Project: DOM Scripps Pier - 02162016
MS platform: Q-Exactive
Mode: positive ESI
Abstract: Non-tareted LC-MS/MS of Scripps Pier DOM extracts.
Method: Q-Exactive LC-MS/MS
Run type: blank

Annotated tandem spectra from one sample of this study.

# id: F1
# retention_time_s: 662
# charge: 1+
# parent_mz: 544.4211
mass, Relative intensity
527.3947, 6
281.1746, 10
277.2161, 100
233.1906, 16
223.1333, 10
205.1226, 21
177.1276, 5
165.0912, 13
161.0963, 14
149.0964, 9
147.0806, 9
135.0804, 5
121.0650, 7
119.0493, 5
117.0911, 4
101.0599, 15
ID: C30H58NO7+; most likely C30H54O7 as [M+NH4]+. No structure assigned. (p = 0.94).
Peaks: 101.0599 C5H9O2+; 117.0911 C6H13O2+; 119.0493 C8H7O+; 121.0650 C8H9O+; 135.0804 C9H11O+; 147.0806 C10H11O+; 149.0964 C10H13O+; 161.0963 C11H13O+; 165.0912 C10H13O2+; 177.1276 C12H17O+; 205.1226 C13H17O2+; 223.1333 C13H19O3+; 233.1906 C16H25O+; 277.2161 C18H29O2+; 281.1746 C16H25O4+; 527.3947 C30H55O7+ (loss of NH3)

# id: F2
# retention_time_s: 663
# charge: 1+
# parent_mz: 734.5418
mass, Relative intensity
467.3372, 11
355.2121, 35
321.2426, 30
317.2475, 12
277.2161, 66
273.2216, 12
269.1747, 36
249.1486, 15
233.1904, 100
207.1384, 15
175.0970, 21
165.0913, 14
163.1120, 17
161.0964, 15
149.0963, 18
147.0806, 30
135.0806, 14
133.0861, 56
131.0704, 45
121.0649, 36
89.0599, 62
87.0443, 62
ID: C39H76NO11+; most likely C39H72O11 as [M+NH4]+. No structure assigned. (p = 0.93).
Peaks: 87.0443 C4H7O2+; 121.0649 C8H9O+; 131.0704 C6H11O3+; 135.0806 C9H11O+; 147.0806 C10H11O+; 149.0963 C10H13O+; 161.0964 C11H13O+; 163.1120 C11H15O+; 165.0913 C10H13O2+; 175.0970 C8H15O4+; 207.1384 C13H19O2+; 233.1904 C16H25O+; 249.1486 C15H21O3+; 269.1747 C15H25O4+; 273.2216 C19H29O+; 277.2161 C18H29O2+; 317.2475 C21H33O2+; 321.2426 C20H33O3+; 355.2121 C19H31O6+

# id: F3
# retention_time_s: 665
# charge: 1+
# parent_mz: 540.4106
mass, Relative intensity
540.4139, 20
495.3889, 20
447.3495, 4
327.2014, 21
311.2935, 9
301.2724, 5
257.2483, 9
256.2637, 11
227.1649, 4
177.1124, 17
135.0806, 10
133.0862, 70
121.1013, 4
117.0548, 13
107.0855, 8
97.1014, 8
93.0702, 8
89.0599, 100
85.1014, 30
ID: C27H58NO9+; most likely C27H54O9 as [M+NH4]+. No structure assigned. (p = 0.94).
Peaks: 85.1014 C6H13+; 89.0599 C4H9O2+; 93.0702 C7H9+; 97.1014 C7H13+; 107.0855 C8H11+; 117.0548 C5H9O3+; 121.1013 C9H13+; 133.0862 C6H13O3+; 135.0806 C9H11O+; 177.1124 C8H17O4+; 227.1649 C13H23O3+; 256.2637 C16H34NO+; 257.2483 C16H33O2+; 327.2014 C14H31O8+; 495.3889 C26H55O8+ (loss of CH3NO); 540.4139 precursor

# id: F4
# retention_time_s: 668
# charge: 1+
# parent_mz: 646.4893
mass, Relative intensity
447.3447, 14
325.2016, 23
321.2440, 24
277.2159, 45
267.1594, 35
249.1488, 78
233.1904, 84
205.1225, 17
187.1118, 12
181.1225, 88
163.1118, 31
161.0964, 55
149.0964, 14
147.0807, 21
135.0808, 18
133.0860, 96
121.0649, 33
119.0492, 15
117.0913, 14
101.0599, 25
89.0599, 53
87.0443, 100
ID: C35H68NO9+; most likely C35H64O9 as [M+NH4]+. No structure assigned. (p = 0.92).
Peaks: 87.0443 C4H7O2+; 101.0599 C5H9O2+; 117.0913 C6H13O2+; 119.0492 C8H7O+; 121.0649 C8H9O+; 135.0808 C9H11O+; 147.0807 C10H11O+; 149.0964 C10H13O+; 161.0964 C11H13O+; 163.1118 C11H15O+; 181.1225 C11H17O2+; 187.1118 C13H15O+; 205.1225 C13H17O2+; 233.1904 C16H25O+; 249.1488 C15H21O3+; 267.1594 C15H23O4+; 277.2159 C18H29O2+; 321.2440 C20H33O3+; 325.2016 C18H29O5+

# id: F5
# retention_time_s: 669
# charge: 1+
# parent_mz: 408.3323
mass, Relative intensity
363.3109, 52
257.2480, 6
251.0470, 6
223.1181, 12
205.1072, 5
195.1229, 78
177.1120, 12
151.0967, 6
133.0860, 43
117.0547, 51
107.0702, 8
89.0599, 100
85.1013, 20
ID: C21H46NO6+; most likely C21H42O6 as [M+NH4]+. No structure assigned. Likely class: Carboxylic acids and derivatives. (p = 0.98).
Possible structures for C21H42O6 [M+NH4]+ (probability): 2-[2-[2-(2-dodecoxyethoxy)ethoxy]ethoxy]ethyl formate, CCCCCCCCCCCCOCCOCCOCCOCCOC=O (42%); none of these (58%)
Peaks: 85.1013 C6H13+; 107.0702 C4H11O3+; 117.0547 C5H9O3+; 151.0967 C6H15O4+; 195.1229 C8H19O5+; 205.1072 C9H17O5+; 223.1181 C9H19O6+ (loss of C12H27N); 257.2480 C16H33O2+ (loss of C5H13NO4); 363.3109 C20H43O5+ (loss of CH3NO)

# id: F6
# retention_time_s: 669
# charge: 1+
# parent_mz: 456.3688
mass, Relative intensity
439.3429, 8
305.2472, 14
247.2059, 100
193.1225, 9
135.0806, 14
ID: C26H50NO5+; most likely C26H46O5 as [M+NH4]+. No structure assigned. Likely class: Benzene and substituted derivatives. (p = 0.88).
Possible structures for C26H46O5 [M+NH4]+ (probability): CC(O)COC(C)COC(C)COC(C)COc1ccc(C(C)(C)CC(C)(C)C)cc1 (in silico) (11%); none of these (89%)
Peaks: 135.0806 C9H11O+; 193.1225 C12H17O2+; 247.2059 C17H27O+; 439.3429 C26H47O5+ (loss of NH3)

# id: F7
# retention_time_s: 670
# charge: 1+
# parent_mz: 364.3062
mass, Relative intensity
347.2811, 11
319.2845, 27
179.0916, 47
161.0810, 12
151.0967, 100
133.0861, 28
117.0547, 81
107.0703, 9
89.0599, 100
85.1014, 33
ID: C19H42NO5+; most likely C19H38O5 as [M+NH4]+. No structure assigned. (p = 0.97).
Possible structures for C19H38O5 [M+NH4]+ (probability): 2-[2-(2-dodecoxyethoxy)ethoxy]ethyl formate, CCCCCCCCCCCCOCCOCCOCCOC=O (48%); none of these (52%)
Peaks: 85.1014 C6H13+; 107.0703 C4H11O3+; 117.0547 C5H9O3+; 151.0967 C6H15O4+; 161.0810 C7H13O4+; 179.0916 C7H15O5+ (loss of C12H27N); 319.2845 C18H39O4+ (loss of CH3NO); 347.2811 C19H39O5+ (loss of NH3)

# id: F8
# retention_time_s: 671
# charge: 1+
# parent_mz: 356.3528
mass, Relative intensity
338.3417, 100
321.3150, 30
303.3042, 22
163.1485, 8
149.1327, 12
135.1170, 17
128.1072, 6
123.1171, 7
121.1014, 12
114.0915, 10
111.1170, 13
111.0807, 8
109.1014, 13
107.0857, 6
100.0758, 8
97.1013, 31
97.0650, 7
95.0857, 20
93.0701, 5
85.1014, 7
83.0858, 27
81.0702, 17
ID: Ion formula C22H46NO2+; adduct and structure open. (p = 1.00).
Peaks: 81.0702 C6H9+; 83.0858 C6H11+; 85.1014 C6H13+; 93.0701 C7H9+; 95.0857 C7H11+; 97.0650 C6H9O+; 97.1013 C7H13+; 100.0758 C5H10NO+; 107.0857 C8H11+; 109.1014 C8H13+; 111.0807 C7H11O+; 111.1170 C8H15+; 114.0915 C6H12NO+; 121.1014 C9H13+; 123.1171 C9H15+; 128.1072 C7H14NO+; 135.1170 C10H15+; 149.1327 C11H17+; 163.1485 C12H19+ (loss of C10H27NO2); 303.3042 C22H39+ (loss of 2 H2O + NH3); 321.3150 C22H41O+ (loss of H2O + NH3); 338.3417 C22H44NO+ (loss of H2O)

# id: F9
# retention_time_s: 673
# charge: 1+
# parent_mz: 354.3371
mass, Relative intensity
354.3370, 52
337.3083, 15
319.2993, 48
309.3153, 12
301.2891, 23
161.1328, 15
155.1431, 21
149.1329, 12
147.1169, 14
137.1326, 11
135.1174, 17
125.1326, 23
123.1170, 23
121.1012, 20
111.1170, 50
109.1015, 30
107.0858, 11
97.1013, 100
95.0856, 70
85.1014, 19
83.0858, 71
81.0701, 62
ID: Ion formula C22H44NO2+; adduct and structure open. (p = 0.96).
Peaks: 81.0701 C6H9+; 83.0858 C6H11+; 85.1014 C6H13+; 95.0856 C7H11+; 97.1013 C7H13+; 107.0858 C8H11+; 109.1015 C8H13+; 111.1170 C8H15+; 121.1012 C9H13+; 123.1170 C9H15+; 125.1326 C9H17+; 135.1174 C10H15+; 137.1326 C10H17+; 147.1169 C11H15+; 149.1329 C11H17+; 155.1431 C10H19O+ (loss of C12H25NO); 161.1328 C12H17+ (loss of C10H27NO2); 301.2891 C22H37+ (loss of 2 H2O + NH3); 309.3153 C21H41O+ (loss of CH3NO); 319.2993 C22H39O+ (loss of H2O + NH3); 354.3370 precursor

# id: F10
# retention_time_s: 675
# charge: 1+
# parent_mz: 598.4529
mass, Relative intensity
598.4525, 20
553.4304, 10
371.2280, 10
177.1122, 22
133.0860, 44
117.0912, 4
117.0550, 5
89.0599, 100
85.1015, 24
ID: C30H64NO10+; most likely C30H60O10 as [M+NH4]+. No structure assigned. (p = 0.97).
Possible structures for C30H60O10 [M+NH4]+ (probability): CCCCCCCCCCCCCC(=O)OCCOCCOCCOCCOCCOCCOCCOCCO (22%); none of these (78%)
Peaks: 85.1015 C6H13+; 89.0599 C4H9O2+; 117.0550 C5H9O3+; 117.0912 C6H13O2+; 133.0860 C6H13O3+; 177.1122 C8H17O4+; 371.2280 C16H35O9+; 553.4304 C29H61O9+ (loss of CH3NO); 598.4525 precursor

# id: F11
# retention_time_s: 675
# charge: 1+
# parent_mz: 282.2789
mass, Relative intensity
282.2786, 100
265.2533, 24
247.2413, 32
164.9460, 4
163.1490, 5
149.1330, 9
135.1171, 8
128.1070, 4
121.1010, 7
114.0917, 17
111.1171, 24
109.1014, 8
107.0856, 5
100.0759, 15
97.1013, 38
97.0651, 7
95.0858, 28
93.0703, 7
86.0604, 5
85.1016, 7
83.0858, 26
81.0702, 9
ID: Ion formula C18H36NO+; adduct and structure open. Possibly formed in the source. (p = 1.00).
Peaks: 81.0702 C6H9+; 83.0858 C6H11+ (loss of C12H25NO); 85.1016 C6H13+ (loss of C12H23NO); 86.0604 C4H8NO+ (loss of C14H28); 93.0703 C7H9+ (loss of C11H27NO); 95.0858 C7H11+ (loss of C11H25NO); 97.0651 C6H9O+ (loss of C12H27N); 97.1013 C7H13+ (loss of C11H23NO); 100.0759 C5H10NO+ (loss of C13H26); 107.0856 C8H11+ (loss of C10H25NO); 109.1014 C8H13+ (loss of C10H23NO); 111.1171 C8H15+ (loss of C10H21NO); 114.0917 C6H12NO+ (loss of C12H24); 121.1010 C9H13+ (loss of C9H23NO); 128.1070 C7H14NO+ (loss of C11H22); 135.1171 C10H15+ (loss of C8H21NO); 149.1330 C11H17+ (loss of C7H19NO); 265.2533 C18H33O+ (loss of NH3); 282.2786 precursor

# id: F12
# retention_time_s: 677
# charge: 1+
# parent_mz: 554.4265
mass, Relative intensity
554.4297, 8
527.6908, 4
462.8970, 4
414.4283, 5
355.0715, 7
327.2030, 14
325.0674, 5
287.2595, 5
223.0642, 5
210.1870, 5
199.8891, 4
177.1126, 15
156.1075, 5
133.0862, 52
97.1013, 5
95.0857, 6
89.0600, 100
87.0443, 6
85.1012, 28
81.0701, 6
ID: C28H60NO9+; most likely C28H56O9 as [M+NH4]+. No structure assigned. (p = 0.91).
Possible structures for C28H56O9 [M+NH4]+ (probability): CCCCCCCCCCCCCOCCOCCOCCOCCOCCOCCOCCOC=O (in silico) (14%); none of these (86%)
Peaks: 81.0701 C6H9+; 85.1012 C6H13+; 87.0443 C4H7O2+; 89.0600 C4H9O2+; 95.0857 C7H11+; 97.1013 C7H13+; 133.0862 C6H13O3+; 177.1126 C8H17O4+; 287.2595 C17H35O3+; 327.2030 C14H31O8+; 554.4297 precursor

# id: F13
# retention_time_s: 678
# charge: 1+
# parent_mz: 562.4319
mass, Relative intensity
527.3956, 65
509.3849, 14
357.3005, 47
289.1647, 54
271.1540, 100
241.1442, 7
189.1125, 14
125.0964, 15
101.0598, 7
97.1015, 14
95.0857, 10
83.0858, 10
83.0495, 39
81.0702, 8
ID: Ion formula C30H60NO8+; adduct and structure open. (p = 0.91).
Peaks: 81.0702 C6H9+; 83.0495 C5H7O+; 83.0858 C6H11+; 95.0857 C7H11+; 97.1015 C7H13+; 101.0598 C5H9O2+; 125.0964 C8H13O+; 189.1125 C9H17O4+; 241.1442 C13H21O4+; 271.1540 C14H23O5+; 289.1647 C14H25O6+; 357.3005 C21H41O4+; 509.3849 C30H53O6+ (loss of 2 H2O + NH3); 527.3956 C30H55O7+ (loss of H2O + NH3)

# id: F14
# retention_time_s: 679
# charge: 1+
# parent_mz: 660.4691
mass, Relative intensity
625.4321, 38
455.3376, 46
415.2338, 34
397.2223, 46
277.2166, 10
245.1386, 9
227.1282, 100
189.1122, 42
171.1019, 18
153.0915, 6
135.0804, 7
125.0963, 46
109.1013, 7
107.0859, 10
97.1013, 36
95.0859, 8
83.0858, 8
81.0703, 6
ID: C35H66NO10+; most likely C35H62O10 as [M+NH4]+. No structure assigned. (p = 0.95).
Peaks: 81.0703 C6H9+; 83.0858 C6H11+; 95.0859 C7H11+; 97.1013 C7H13+; 107.0859 C8H11+; 109.1013 C8H13+; 125.0963 C8H13O+; 135.0804 C9H11O+; 153.0915 C9H13O2+; 171.1019 C9H15O3+; 189.1122 C9H17O4+; 227.1282 C12H19O4+; 245.1386 C12H21O5+; 277.2166 C18H29O2+; 415.2338 C21H35O8+; 455.3376 C26H47O6+; 625.4321 C35H61O9+ (loss of H2O + NH3)

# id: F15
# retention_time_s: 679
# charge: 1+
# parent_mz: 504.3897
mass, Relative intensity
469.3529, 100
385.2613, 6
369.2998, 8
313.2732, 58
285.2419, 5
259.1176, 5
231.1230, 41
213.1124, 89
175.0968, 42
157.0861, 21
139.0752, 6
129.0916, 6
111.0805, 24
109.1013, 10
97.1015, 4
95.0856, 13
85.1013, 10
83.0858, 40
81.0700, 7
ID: C27H54NO7+; most likely C27H50O7 as [M+NH4]+. No structure assigned. (p = 0.97).
Peaks: 81.0700 C6H9+; 83.0858 C6H11+; 85.1013 C6H13+; 95.0856 C7H11+; 97.1015 C7H13+; 109.1013 C8H13+; 111.0805 C7H11O+; 129.0916 C7H13O2+; 139.0752 C8H11O2+; 157.0861 C8H13O3+; 175.0968 C8H15O4+; 213.1124 C11H17O4+; 231.1230 C11H19O5+; 259.1176 C12H19O6+; 285.2419 C17H33O3+; 313.2732 C19H37O3+ (loss of C8H17NO4); 369.2998 C22H41O4+ (loss of C5H13NO3); 469.3529 C27H49O6+ (loss of H2O + NH3)

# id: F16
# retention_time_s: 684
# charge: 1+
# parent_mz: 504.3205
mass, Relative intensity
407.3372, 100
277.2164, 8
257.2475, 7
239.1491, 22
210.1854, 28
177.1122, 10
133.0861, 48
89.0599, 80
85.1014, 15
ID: Ion formula C22H50NO9S+; adduct and structure open. (p = 0.98).
Peaks: 85.1014 C6H13+; 89.0599 C4H9O2+; 133.0861 C6H13O3+; 177.1122 C8H17O4+; 210.1854 C13H24NO+; 239.1491 C10H23O6+; 257.2475 C16H33O2+; 277.2164 C18H29O2+; 407.3372 C22H47O6+ (loss of H3NO3S)

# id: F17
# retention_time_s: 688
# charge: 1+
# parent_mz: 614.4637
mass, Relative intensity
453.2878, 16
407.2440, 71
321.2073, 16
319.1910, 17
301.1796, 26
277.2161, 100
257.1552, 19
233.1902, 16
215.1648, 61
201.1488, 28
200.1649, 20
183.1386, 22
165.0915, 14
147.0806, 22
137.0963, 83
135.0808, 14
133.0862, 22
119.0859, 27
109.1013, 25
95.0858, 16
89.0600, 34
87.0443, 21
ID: Ion formula C34H64NO8+; adduct and structure open. (p = 0.96).
Peaks: 87.0443 C4H7O2+; 95.0858 C7H11+; 109.1013 C8H13+; 119.0859 C9H11+; 135.0808 C9H11O+; 137.0963 C9H13O+; 147.0806 C10H11O+; 165.0915 C10H13O2+; 183.1386 C11H19O2+; 200.1649 C11H22NO2+; 201.1488 C11H21O3+; 215.1648 C12H23O3+; 233.1902 C16H25O+; 257.1552 C17H21O2+; 277.2161 C18H29O2+; 301.1796 C19H25O3+; 319.1910 C19H27O4+; 321.2073 C19H29O4+

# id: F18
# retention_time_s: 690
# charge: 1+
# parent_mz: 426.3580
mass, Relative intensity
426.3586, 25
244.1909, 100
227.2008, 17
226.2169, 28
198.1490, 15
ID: Ion formula C25H48NO4+; adduct and structure open. (p = 0.91).
Peaks: 198.1490 C11H20NO2+; 226.2169 C14H28NO+; 227.2008 C14H27O2+ (loss of C11H21NO2); 244.1909 C13H26NO3+ (loss of C12H22O); 426.3586 precursor

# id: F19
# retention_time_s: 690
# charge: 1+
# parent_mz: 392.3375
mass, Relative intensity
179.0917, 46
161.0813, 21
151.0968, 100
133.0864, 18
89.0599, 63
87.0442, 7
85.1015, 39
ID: Best ion formula, uncertain: C21H46NO5+. (p = 0.67).
Peaks: 85.1015 C6H13+; 87.0442 C4H7O2+; 151.0968 C6H15O4+; 161.0813 C7H13O4+; 179.0917 C7H15O5+

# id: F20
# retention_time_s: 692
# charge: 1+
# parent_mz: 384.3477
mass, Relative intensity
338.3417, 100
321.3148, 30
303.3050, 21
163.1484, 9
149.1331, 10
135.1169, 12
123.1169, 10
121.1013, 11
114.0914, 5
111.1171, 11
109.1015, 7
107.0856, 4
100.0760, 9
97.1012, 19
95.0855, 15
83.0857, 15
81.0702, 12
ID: C23H46NO3+; most likely C23H45NO3 as [M+H]+. No structure assigned. (p = 0.97).
Possible structures for C23H45NO3 [M+H]+ (probability): 23-amino-23-oxotricosanoic acid, NC(=O)CCCCCCCCCCCCCCCCCCCCCC(=O)O (14%); none of these (86%)
Peaks: 81.0702 C6H9+; 83.0857 C6H11+; 95.0855 C7H11+; 97.1012 C7H13+; 100.0760 C5H10NO+; 107.0856 C8H11+; 109.1015 C8H13+; 111.1171 C8H15+; 114.0914 C6H12NO+; 121.1013 C9H13+; 123.1169 C9H15+; 135.1169 C10H15+; 149.1331 C11H17+; 163.1484 C12H19+; 303.3050 C22H39+ (loss of CH7NO3); 321.3148 C22H41O+ (loss of CH5NO2); 338.3417 C22H44NO+ (loss of CH2O2)

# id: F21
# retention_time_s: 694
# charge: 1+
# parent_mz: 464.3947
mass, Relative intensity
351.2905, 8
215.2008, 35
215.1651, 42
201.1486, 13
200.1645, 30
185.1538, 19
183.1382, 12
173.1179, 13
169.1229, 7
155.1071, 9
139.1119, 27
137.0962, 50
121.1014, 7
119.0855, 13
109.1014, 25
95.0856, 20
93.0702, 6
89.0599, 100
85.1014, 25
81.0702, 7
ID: Ion formula C25H54NO6+; adduct and structure open. (p = 0.94).
Peaks: 81.0702 C6H9+; 85.1014 C6H13+; 93.0702 C7H9+; 95.0856 C7H11+; 109.1014 C8H13+; 119.0855 C9H11+; 121.1014 C9H13+; 137.0962 C9H13O+; 139.1119 C9H15O+; 155.1071 C9H15O2+; 169.1229 C10H17O2+; 173.1179 C9H17O3+; 183.1382 C11H19O2+; 185.1538 C11H21O2+; 200.1645 C11H22NO2+; 201.1486 C11H21O3+; 215.1651 C12H23O3+; 215.2008 C13H27O2+; 351.2905 C22H39O3+ (loss of C3H15NO3)

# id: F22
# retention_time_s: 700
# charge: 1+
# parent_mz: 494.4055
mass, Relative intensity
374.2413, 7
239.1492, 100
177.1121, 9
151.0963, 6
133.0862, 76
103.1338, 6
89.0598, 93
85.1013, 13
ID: Ion formula C26H56NO7+; adduct and structure open. (p = 1.00).
Peaks: 85.1013 C6H13+; 151.0963 C6H15O4+; 239.1492 C10H23O6+

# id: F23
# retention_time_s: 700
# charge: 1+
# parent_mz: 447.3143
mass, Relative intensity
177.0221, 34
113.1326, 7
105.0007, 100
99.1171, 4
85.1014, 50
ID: C24H47O5S+; most likely C24H46O5S as [M+H]+. No structure assigned. (p = 0.98).
Peaks: 85.1014 C6H13+; 99.1171 C7H15+; 105.0007 C3H5O2S+; 113.1326 C8H17+; 177.0221 C6H9O4S+

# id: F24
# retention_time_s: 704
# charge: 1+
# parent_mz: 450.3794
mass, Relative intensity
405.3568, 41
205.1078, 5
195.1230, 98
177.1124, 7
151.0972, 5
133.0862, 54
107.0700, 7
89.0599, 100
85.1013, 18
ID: C24H52NO6+; most likely C24H48O6 as [M+NH4]+. No structure assigned. (p = 0.94).
Peaks: 85.1013 C6H13+; 107.0700 C4H11O3+; 151.0972 C6H15O4+; 195.1230 C8H19O5+; 205.1078 C9H17O5+; 405.3568 C23H49O5+ (loss of CH3NO)

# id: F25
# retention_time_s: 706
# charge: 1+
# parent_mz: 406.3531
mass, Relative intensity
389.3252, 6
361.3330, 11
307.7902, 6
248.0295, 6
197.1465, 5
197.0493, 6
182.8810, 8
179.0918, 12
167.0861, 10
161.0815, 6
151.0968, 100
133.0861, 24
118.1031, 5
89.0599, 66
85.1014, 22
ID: C22H48NO5+; most likely C22H44O5 as [M+NH4]+. No structure assigned. (p = 0.76).
Possible structures for C22H44O5 [M+NH4]+ (probability): CCCCCCCCCCCCCCCOCCOCCOCCOC=O (in silico) (14%); none of these (86%)
Peaks: 85.1014 C6H13+; 151.0968 C6H15O4+; 161.0815 C7H13O4+; 179.0918 C7H15O5+; 361.3330 C21H45O4+ (loss of CH3NO); 389.3252 C22H45O5+ (loss of NH3)
